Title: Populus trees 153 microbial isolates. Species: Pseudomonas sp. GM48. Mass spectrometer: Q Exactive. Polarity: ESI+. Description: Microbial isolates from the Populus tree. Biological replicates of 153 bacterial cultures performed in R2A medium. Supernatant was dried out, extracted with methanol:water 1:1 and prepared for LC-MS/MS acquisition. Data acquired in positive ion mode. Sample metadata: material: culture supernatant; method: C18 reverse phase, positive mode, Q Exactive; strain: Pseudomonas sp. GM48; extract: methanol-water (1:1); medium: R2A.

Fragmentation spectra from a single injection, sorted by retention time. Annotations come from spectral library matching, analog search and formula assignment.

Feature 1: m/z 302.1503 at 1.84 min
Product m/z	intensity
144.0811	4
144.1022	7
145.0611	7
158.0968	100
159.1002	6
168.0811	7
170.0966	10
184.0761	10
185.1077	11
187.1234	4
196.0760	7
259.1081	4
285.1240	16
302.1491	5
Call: Ion C16H20N3O3+, likely [M+H]+ of C16H19N3O3; structure open.
Possible structures for C16H19N3O3 [M+H]+ (probability): CC(NC(=O)C1Cc2c([nH]c3ccccc23)C(C)N1)C(=O)O (in silico) 16% | none of these 84%
Annotated peaks: 302.1491: precursor | 285.1240: C16H17N2O3+ | 259.1081: C14H15N2O3+ | 196.0760: C13H10NO+ | 187.1234: C12H15N2+ | 185.1077: C12H13N2+ | 184.0761: C12H10NO+ | 170.0966: C12H12N+ | 168.0811: C12H10N+ | 158.0968: C11H12N+ | 145.0611: C5H9N2O3+ | 144.1022: C7H14NO2+ | 144.0811: C10H10N+

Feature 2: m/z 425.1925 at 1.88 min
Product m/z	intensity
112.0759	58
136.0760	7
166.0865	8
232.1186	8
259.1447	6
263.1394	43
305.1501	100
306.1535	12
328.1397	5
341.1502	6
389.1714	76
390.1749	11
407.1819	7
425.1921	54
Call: Ion C20H29N2O8+, likely [M+H]+ of C20H28N2O8; structure open.
Annotated peaks: 425.1921: precursor | 407.1819: C20H27N2O7+ | 389.1714: C20H25N2O6+ | 341.1502: C19H21N2O4+ | 328.1397: C15H22NO7+ | 305.1501: C16H21N2O4+ | 263.1394: C14H19N2O3+ | 259.1447: C15H19N2O2+ | 232.1186: C10H18NO5+ | 166.0865: C9H12NO2+ | 136.0760: C8H10NO+ | 112.0759: C6H10NO+

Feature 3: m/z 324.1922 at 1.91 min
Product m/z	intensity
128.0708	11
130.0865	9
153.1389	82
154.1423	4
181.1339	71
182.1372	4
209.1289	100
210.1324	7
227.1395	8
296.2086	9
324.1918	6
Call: Ion C16H26N3O4+, likely [M+H]+ of C16H25N3O4; structure open.
Annotated peaks: 324.1918: precursor | 227.1395: C11H19N2O3+ | 209.1289: C11H17N2O2+ | 181.1339: C10H17N2O+ | 153.1389: C9H17N2+ | 130.0865: C6H12NO2+ | 128.0708: C6H10NO2+

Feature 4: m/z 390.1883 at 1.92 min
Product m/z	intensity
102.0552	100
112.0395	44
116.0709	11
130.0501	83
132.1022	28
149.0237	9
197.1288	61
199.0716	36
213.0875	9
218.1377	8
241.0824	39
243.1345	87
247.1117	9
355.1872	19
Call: Ion C16H28N3O8+, likely [M+H]+ of C16H27N3O8; structure open.
Annotated peaks: 243.1345: C11H19N2O4+ | 241.0824: C10H13N2O5+ | 213.0875: C9H13N2O4+ | 199.0716: C8H11N2O4+ | 197.1288: C10H17N2O2+ | 149.0237: C8H5O3+ | 132.1022: C6H14NO2+ | 130.0501: C5H8NO3+ | 116.0709: C5H10NO2+ | 112.0395: C5H6NO2+ | 102.0552: C4H8NO2+

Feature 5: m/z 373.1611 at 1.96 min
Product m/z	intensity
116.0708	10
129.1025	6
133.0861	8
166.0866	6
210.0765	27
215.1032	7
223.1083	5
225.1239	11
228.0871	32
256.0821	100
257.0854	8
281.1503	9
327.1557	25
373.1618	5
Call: Ion C16H25N2O8+, likely [M+H]+ of C16H24N2O8; structure open.
Annotated peaks: 373.1618: precursor | 327.1557: C15H23N2O6+ | 281.1503: C14H21N2O4+ | 256.0821: C11H14NO6+ | 228.0871: C10H14NO5+ | 225.1239: C11H17N2O3+ | 223.1083: C11H15N2O3+ | 215.1032: C9H15N2O4+ | 210.0765: C10H12NO4+ | 166.0866: C9H12NO2+ | 133.0861: C6H13O3+ | 129.1025: C6H13N2O+ | 116.0708: C5H10NO2+

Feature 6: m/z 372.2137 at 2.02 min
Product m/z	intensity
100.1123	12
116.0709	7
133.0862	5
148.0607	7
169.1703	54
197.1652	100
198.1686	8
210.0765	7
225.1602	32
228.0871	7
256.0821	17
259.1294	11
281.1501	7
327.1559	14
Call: Ion C17H30N3O6+, likely [M+H]+ of C17H29N3O6; structure open.
Annotated peaks: 327.1559: C15H23N2O6+ | 281.1501: C14H21N2O4+ | 259.1294: C11H19N2O5+ | 256.0821: C11H14NO6+ | 228.0871: C10H14NO5+ | 225.1602: C12H21N2O2+ | 210.0765: C10H12NO4+ | 197.1652: C11H21N2O+ | 169.1703: C10H21N2+ | 148.0607: C5H10NO4+ | 133.0862: C6H13O3+ | 116.0709: C5H10NO2+ | 100.1123: C6H14N+

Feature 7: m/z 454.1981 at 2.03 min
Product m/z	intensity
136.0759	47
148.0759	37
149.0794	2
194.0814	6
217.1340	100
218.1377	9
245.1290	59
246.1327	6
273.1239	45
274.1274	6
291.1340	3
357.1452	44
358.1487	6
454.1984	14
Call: Ion C24H28N3O6+, likely [M+H]+ of C24H27N3O6; structure open. Likely class: Carboxylic acids and derivatives.
Annotated peaks: 454.1984: precursor | 357.1452: C19H21N2O5+ | 273.1239: C15H17N2O3+ | 245.1290: C14H17N2O2+ | 217.1340: C13H17N2O+ | 194.0814: C10H12NO3+ | 148.0759: C9H10NO+ | 136.0759: C8H10NO+

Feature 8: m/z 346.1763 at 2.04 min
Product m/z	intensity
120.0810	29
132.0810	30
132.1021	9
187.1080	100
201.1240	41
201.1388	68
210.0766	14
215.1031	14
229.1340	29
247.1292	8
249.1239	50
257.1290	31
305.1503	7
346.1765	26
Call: Best ion formula, uncertain: C18H24N3O4+. Another ion of the same compound would help confirm this.
Annotated peaks: 346.1765: precursor | 305.1503: C16H21N2O4+ | 257.1290: C15H17N2O2+ | 249.1239: C13H17N2O3+ | 229.1340: C14H17N2O+ | 215.1031: C9H15N2O4+ | 210.0766: C10H12NO4+ | 201.1388: C13H17N2+ | 201.1240: C9H17N2O3+ | 187.1080: C8H15N2O3+ | 132.1021: C6H14NO2+ | 132.0810: C9H10N+ | 120.0810: C8H10N+

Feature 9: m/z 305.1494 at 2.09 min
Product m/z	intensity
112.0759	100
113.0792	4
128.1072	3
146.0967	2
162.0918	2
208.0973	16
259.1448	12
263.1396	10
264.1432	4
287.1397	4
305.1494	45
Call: Ion C16H21N2O4+, likely [M+H]+ of C16H20N2O4; structure open. Likely class: Carboxylic acids and derivatives.
Possible structures for C16H20N2O4 [M+H]+ (probability): CC(=O)N1CCCC1C(=O)NC(Cc1ccccc1)C(=O)O 23% | CC(=O)NC(Cc1ccccc1)C(=O)N1CCCC1C(=O)O 4% | none of these 73%
Annotated peaks: 305.1494: precursor | 263.1396: C14H19N2O3+ | 259.1448: C15H19N2O2+ | 208.0973: C11H14NO3+ | 112.0759: C6H10NO+

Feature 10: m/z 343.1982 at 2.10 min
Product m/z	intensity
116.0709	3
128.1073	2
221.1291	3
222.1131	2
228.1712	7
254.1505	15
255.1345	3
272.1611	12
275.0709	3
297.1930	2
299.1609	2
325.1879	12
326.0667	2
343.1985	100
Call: Best ion formula, uncertain: C15H27N4O5+.
Annotated peaks: 343.1985: precursor | 325.1879: C15H25N4O4+ | 299.1609: C14H23N2O5+ | 297.1930: C14H25N4O3+ | 272.1611: C12H22N3O4+ | 255.1345: C12H19N2O4+ | 254.1505: C12H20N3O3+ | 228.1712: C11H22N3O2+ | 222.1131: C12H16NO3+ | 221.1291: C12H17N2O2+ | 128.1073: C7H14NO+ | 116.0709: C5H10NO2+

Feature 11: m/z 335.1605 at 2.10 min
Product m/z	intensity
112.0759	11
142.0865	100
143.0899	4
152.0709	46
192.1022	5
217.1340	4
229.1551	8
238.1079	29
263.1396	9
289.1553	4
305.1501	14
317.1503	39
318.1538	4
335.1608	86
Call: Ion C17H23N2O5+, likely [M+H]+ of C17H22N2O5; structure open. Likely class: Carboxylic acids and derivatives.
Annotated peaks: 335.1608: precursor | 317.1503: C17H21N2O4+ | 305.1501: C16H21N2O4+ | 263.1396: C14H19N2O3+ | 238.1079: C12H16NO4+ | 192.1022: C11H14NO2+ | 152.0709: C8H10NO2+ | 142.0865: C7H12NO2+ | 112.0759: C6H10NO+

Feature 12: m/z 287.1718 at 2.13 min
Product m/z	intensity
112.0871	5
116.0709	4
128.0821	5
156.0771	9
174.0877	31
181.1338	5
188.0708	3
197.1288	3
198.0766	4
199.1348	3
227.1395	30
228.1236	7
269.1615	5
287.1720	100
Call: Ion C12H23N4O4+, likely [M+H]+ of C12H22N4O4; structure open. Likely class: Carboxylic acids and derivatives.
Annotated peaks: 287.1720: precursor | 269.1615: C12H21N4O3+ | 228.1236: C11H18NO4+ | 227.1395: C11H19N2O3+ | 198.0766: C9H12NO4+ | 197.1288: C10H17N2O2+ | 181.1338: C10H17N2O+ | 174.0877: C6H12N3O3+ | 156.0771: C6H10N3O2+ | 128.0821: C5H10N3O+ | 116.0709: C5H10NO2+ | 112.0871: C5H10N3+

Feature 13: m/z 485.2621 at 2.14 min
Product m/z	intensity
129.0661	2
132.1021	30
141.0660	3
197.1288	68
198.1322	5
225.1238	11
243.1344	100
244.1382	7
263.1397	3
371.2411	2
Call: The ion is C22H37N4O8+.
Annotated peaks: 243.1344: C11H19N2O4+ | 225.1238: C11H17N2O3+ | 197.1288: C10H17N2O2+ | 132.1021: C6H14NO2+

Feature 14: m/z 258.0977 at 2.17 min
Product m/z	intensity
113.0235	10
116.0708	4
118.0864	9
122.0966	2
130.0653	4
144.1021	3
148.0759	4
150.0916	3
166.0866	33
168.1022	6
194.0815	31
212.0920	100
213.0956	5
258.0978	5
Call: The ion is C11H16NO6+. Likely class: Carboxylic acids and derivatives.
Annotated peaks: 258.0978: precursor | 212.0920: C10H14NO4+ | 194.0815: C10H12NO3+ | 168.1022: C9H14NO2+ | 166.0866: C9H12NO2+ | 148.0759: C9H10NO+ | 118.0864: C5H12NO2+ | 116.0708: C5H10NO2+ | 113.0235: C5H5O3+

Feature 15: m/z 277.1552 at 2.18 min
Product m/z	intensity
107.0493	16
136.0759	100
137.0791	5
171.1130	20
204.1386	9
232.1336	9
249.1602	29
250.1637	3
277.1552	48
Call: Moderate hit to Cyclo(Tyr-Leu), Oc1ccc(CC2NC(=O)C(CC(C)C)NC2=O)cc1; C15H20N2O3 as [M+H]+. The formula is firmer than the structure.
Annotated peaks: 277.1552: precursor | 249.1602: C14H21N2O2+ | 232.1336: C14H18NO2+ | 171.1130: C8H15N2O2+ | 136.0759: C8H10NO+ | 107.0493: C7H7O+

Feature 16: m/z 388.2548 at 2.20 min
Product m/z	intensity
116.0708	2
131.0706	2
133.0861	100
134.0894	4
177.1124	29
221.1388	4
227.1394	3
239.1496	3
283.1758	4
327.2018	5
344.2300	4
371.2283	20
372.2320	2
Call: Octaethylene glycol, OCCOCCOCCOCCOCCOCCOCCOCCO; C16H34O9, [M+NH4]+. No standard was run.
Possible structures for C16H34O9 [M+NH4]+ (probability): Octaethylene glycol, OCCOCCOCCOCCOCCOCCOCCOCCO 90% | none of these 10%
Annotated peaks: 371.2283: C16H35O9+ | 327.2018: C14H31O8+ (piece *OCCOCCOCCOCCOCCOCCOCCO) | 283.1758: C12H27O7+ (piece *OCCOCCOCCOCCOCCOCCO) | 177.1124: C8H17O4+ (piece *CCOCCOCCOCCO) | 133.0861: C6H13O3+ (piece *CCOCCOCCO)

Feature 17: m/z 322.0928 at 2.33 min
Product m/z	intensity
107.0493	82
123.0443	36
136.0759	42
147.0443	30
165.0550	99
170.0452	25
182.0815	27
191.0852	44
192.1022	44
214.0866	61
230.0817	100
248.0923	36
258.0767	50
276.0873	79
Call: The ion is C15H16NO7+.
Annotated peaks: 276.0873: C14H14NO5+ | 258.0767: C14H12NO4+ | 248.0923: C13H14NO4+ | 230.0817: C13H12NO3+ | 214.0866: C13H12NO2+ | 192.1022: C11H14NO2+ | 182.0815: C9H12NO3+ | 170.0452: C7H8NO4+ | 165.0550: C9H9O3+ | 147.0443: C9H7O2+ | 136.0759: C8H10NO+ | 123.0443: C7H7O2+ | 107.0493: C7H7O+

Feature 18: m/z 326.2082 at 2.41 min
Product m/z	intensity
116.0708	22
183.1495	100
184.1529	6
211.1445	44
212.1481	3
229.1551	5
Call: Ion C16H28N3O4+, likely [M+H]+ of C16H27N3O4; structure open.
Possible structures for C16H27N3O4 [M+H]+ (probability): Pro-Ile-Pro, CCC(C)C(NC(=O)C1CCCN1)C(=O)N1CCCC1C(=O)O 47% | Pro-Leu-Pro, CC(C)CC(NC(=O)C1CCCN1)C(=O)N1CCCC1C(=O)O 14% | none of these 39%
Annotated peaks: 229.1551: C11H21N2O3+ | 211.1445: C11H19N2O2+ | 183.1495: C10H19N2O+ | 116.0708: C5H10NO2+

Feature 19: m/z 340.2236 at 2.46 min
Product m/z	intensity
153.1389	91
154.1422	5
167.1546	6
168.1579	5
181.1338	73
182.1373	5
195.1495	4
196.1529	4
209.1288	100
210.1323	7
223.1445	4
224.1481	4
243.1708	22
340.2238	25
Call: Ion C17H30N3O4+, likely [M+H]+ of C17H29N3O4; structure open.
Annotated peaks: 340.2238: precursor | 243.1708: C12H23N2O3+ | 209.1288: C11H17N2O2+ | 195.1495: C11H19N2O+ | 181.1338: C10H17N2O+ | 167.1546: C10H19N2+ | 153.1389: C9H17N2+

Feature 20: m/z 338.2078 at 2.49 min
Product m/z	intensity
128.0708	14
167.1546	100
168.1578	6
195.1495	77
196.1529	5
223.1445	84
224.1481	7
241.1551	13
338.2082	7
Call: Ion C17H28N3O4+, likely [M+H]+ of C17H27N3O4; structure open. Likely class: Carboxylic acids and derivatives.
Annotated peaks: 338.2082: precursor | 241.1551: C12H21N2O3+ | 223.1445: C12H19N2O2+ | 195.1495: C11H19N2O+ | 167.1546: C10H19N2+ | 128.0708: C6H10NO2+

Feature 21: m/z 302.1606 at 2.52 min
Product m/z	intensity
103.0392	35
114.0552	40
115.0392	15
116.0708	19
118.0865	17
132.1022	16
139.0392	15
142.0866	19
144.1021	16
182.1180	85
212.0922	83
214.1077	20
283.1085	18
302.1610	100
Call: Best ion formula, uncertain: C14H24NO6+.
Annotated peaks: 302.1610: precursor | 214.1077: C10H16NO4+ | 212.0922: C10H14NO4+ | 182.1180: C10H16NO2+ | 144.1021: C7H14NO2+ | 142.0866: C7H12NO2+ | 139.0392: C7H7O3+ | 132.1022: C6H14NO2+ | 118.0865: C5H12NO2+ | 116.0708: C5H10NO2+ | 115.0392: C5H7O3+ | 114.0552: C5H8NO2+ | 103.0392: C4H7O3+

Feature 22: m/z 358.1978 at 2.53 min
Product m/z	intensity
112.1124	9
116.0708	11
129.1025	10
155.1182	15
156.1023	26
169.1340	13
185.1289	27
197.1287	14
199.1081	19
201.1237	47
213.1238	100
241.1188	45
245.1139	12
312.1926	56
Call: Ion C16H28N3O6+, likely [M+H]+ of C16H27N3O6; structure open. Likely class: Carboxylic acids and derivatives.
Annotated peaks: 312.1926: C15H26N3O4+ | 245.1139: C10H17N2O5+ | 241.1188: C11H17N2O4+ | 213.1238: C10H17N2O3+ | 201.1237: C9H17N2O3+ | 199.1081: C9H15N2O3+ | 197.1287: C10H17N2O2+ | 185.1289: C9H17N2O2+ | 169.1340: C9H17N2O+ | 156.1023: C8H14NO2+ | 155.1182: C8H15N2O+ | 129.1025: C6H13N2O+ | 116.0708: C5H10NO2+ | 112.1124: C7H14N+

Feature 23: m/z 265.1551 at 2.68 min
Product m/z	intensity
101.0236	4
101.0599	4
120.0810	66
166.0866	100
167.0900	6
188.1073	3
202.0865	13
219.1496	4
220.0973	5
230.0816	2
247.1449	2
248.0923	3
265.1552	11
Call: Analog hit: Glycyl-L-phenylalanine | NCC(=O)NC(Cc1ccccc1)C(=O)O | [M+H]+ | delta +42.0470 | +C3H6. Ion C14H21N2O3+, neutral C14H20N2O3. The formula is firmer than the structure.
Annotated peaks: 265.1552: precursor | 247.1449: C14H19N2O2+ | 220.0973: C12H14NO3+ | 219.1496: C13H19N2O+ | 188.1073: C12H14NO+ | 166.0866: C9H12NO2+ | 120.0810: C8H10N+ | 101.0599: C5H9O2+

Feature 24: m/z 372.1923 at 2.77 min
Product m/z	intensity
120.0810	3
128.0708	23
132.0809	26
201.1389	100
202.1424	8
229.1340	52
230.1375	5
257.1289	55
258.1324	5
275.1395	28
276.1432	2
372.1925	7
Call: Ion C20H26N3O4+, likely [M+H]+ of C20H25N3O4; structure open. Likely class: Carboxylic acids and derivatives.
Annotated peaks: 372.1925: precursor | 275.1395: C15H19N2O3+ | 257.1289: C15H17N2O2+ | 229.1340: C14H17N2O+ | 201.1389: C13H17N2+ | 132.0809: C9H10N+ | 128.0708: C6H10NO2+

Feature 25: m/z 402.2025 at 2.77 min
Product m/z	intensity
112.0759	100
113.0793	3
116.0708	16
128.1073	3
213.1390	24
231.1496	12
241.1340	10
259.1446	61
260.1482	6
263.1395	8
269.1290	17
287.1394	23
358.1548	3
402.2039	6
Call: Ion C21H28N3O5+, likely [M+H]+ of C21H27N3O5; structure open.
Annotated peaks: 402.2039: precursor | 287.1394: C16H19N2O3+ | 269.1290: C16H17N2O2+ | 263.1395: C14H19N2O3+ | 259.1446: C15H19N2O2+ | 241.1340: C15H17N2O+ | 231.1496: C14H19N2O+ | 213.1390: C14H17N2+ | 116.0708: C5H10NO2+ | 112.0759: C6H10NO+

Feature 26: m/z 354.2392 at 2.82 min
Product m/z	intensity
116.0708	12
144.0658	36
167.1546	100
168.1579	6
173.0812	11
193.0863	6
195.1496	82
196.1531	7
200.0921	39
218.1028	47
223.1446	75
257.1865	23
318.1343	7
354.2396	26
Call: Ion C18H32N3O4+, likely [M+H]+ of C18H31N3O4; structure open.
Annotated peaks: 354.2396: precursor | 257.1865: C13H25N2O3+ | 223.1446: C12H19N2O2+ | 200.0921: C9H14NO4+ | 195.1496: C11H19N2O+ | 193.0863: C11H13O3+ | 173.0812: C8H13O4+ | 167.1546: C10H19N2+ | 144.0658: C6H10NO3+ | 116.0708: C5H10NO2+

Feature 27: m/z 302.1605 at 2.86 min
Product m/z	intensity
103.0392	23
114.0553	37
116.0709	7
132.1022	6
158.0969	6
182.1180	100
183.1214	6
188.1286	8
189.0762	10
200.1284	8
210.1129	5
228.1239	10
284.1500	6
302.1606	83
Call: The ion is C14H24NO6+.
Annotated peaks: 302.1606: precursor | 284.1500: C14H22NO5+ | 228.1239: C11H18NO4+ | 210.1129: C11H16NO3+ | 200.1284: C10H18NO3+ | 189.0762: C8H13O5+ | 188.1286: C9H18NO3+ | 182.1180: C10H16NO2+ | 158.0969: C11H12N+ | 132.1022: C6H14NO2+ | 116.0709: C5H10NO2+ | 114.0553: C5H8NO2+ | 103.0392: C4H7O3+

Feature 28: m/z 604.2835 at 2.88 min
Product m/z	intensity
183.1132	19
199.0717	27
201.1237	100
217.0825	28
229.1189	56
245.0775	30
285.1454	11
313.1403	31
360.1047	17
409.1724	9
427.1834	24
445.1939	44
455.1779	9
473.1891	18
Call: Ion C25H42N5O12+, likely [M+H]+ of C25H41N5O12; structure open. Likely class: Polypeptides.
Annotated peaks: 473.1891: C19H29N4O10+ | 455.1779: C19H27N4O9+ | 445.1939: C18H29N4O9+ | 427.1834: C18H27N4O8+ | 360.1047: C13H18N3O9+ | 313.1403: C14H21N2O6+ | 285.1454: C13H21N2O5+ | 245.0775: C9H13N2O6+ | 229.1189: C10H17N2O4+ | 217.0825: C8H13N2O5+ | 201.1237: C9H17N2O3+ | 199.0717: C8H11N2O4+ | 183.1132: C9H15N2O2+

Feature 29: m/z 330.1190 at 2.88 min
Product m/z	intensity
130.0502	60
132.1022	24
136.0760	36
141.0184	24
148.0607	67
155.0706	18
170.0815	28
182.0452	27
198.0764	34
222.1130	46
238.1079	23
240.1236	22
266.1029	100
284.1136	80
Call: Ion C14H20NO8+, likely [M+H]+ of C14H19NO8; structure open. Likely class: Carboxylic acids and derivatives.
Annotated peaks: 284.1136: C13H18NO6+ | 266.1029: C13H16NO5+ | 240.1236: C12H18NO4+ | 238.1079: C12H16NO4+ | 222.1130: C12H16NO3+ | 198.0764: C9H12NO4+ | 182.0452: C8H8NO4+ | 170.0815: C8H12NO3+ | 155.0706: C8H11O3+ | 148.0607: C5H10NO4+ | 141.0184: C6H5O4+ | 136.0760: C8H10NO+ | 132.1022: C6H14NO2+ | 130.0502: C5H8NO3+

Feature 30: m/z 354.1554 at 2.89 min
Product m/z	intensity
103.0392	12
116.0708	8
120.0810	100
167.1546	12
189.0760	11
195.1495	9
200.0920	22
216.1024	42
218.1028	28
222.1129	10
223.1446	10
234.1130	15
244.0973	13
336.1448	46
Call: Ion C17H24NO7+, likely [M+H]+ of C17H23NO7; structure open. Likely class: Carboxylic acids and derivatives.
Annotated peaks: 336.1448: C17H22NO6+ | 244.0973: C14H14NO3+ | 234.1130: C13H16NO3+ | 222.1129: C12H16NO3+ | 218.1028: C9H16NO5+ | 216.1024: C13H14NO2+ | 200.0920: C9H14NO4+ | 189.0760: C8H13O5+ | 120.0810: C8H10N+ | 116.0708: C5H10NO2+ | 103.0392: C4H7O3+

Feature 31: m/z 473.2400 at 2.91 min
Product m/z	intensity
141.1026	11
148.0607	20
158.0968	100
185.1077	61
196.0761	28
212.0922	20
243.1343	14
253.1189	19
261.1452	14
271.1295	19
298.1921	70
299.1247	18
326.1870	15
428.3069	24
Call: Ion C24H33N4O6+, likely [M+H]+ of C24H32N4O6; structure open.
Annotated peaks: 326.1870: C19H24N3O2+ | 299.1247: C13H19N2O6+ | 298.1921: C18H24N3O+ | 271.1295: C12H19N2O5+ | 261.1452: C11H21N2O5+ | 253.1189: C12H17N2O4+ | 243.1343: C11H19N2O4+ | 212.0922: C10H14NO4+ | 196.0761: C13H10NO+ | 185.1077: C12H13N2+ | 158.0968: C11H12N+ | 148.0607: C5H10NO4+ | 141.1026: C7H13N2O+

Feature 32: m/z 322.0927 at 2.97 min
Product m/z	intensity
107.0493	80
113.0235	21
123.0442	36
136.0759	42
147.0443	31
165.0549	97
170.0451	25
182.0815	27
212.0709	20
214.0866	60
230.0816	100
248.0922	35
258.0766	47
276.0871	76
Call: The ion is C15H16NO7+. Likely class: Carboxylic acids and derivatives.
Annotated peaks: 276.0871: C14H14NO5+ | 258.0766: C14H12NO4+ | 248.0922: C13H14NO4+ | 230.0816: C13H12NO3+ | 214.0866: C13H12NO2+ | 212.0709: C13H10NO2+ | 182.0815: C9H12NO3+ | 170.0451: C7H8NO4+ | 165.0549: C9H9O3+ | 147.0443: C9H7O2+ | 136.0759: C8H10NO+ | 123.0442: C7H7O2+ | 113.0235: C5H5O3+ | 107.0493: C7H7O+

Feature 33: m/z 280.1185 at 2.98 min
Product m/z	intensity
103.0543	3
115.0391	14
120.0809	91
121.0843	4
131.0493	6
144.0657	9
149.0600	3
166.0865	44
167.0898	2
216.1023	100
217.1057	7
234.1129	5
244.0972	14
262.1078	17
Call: Ion C14H18NO5+, likely [M+H]+ of C14H17NO5; structure open. Likely class: Carboxylic acids and derivatives.
Possible structures for C14H17NO5 [M+H]+ (probability): 5-[[(1S)-1-carboxy-2-phenylethyl]amino]-5-oxopentanoic acid, O=C(O)CCCC(=O)NC(Cc1ccccc1)C(=O)O 14% | CC(CC(=O)NC(Cc1ccccc1)C(=O)O)C(=O)O (in silico) 4% | CC(CC(=O)O)C(=O)NC(Cc1ccccc1)C(=O)O (in silico) 4% | none of these 78%
Annotated peaks: 262.1078: C14H16NO4+ | 244.0972: C14H14NO3+ | 234.1129: C13H16NO3+ | 216.1023: C13H14NO2+ | 166.0865: C9H12NO2+ | 144.0657: C6H10NO3+ | 131.0493: C9H7O+ | 120.0809: C8H10N+ | 115.0391: C5H7O3+
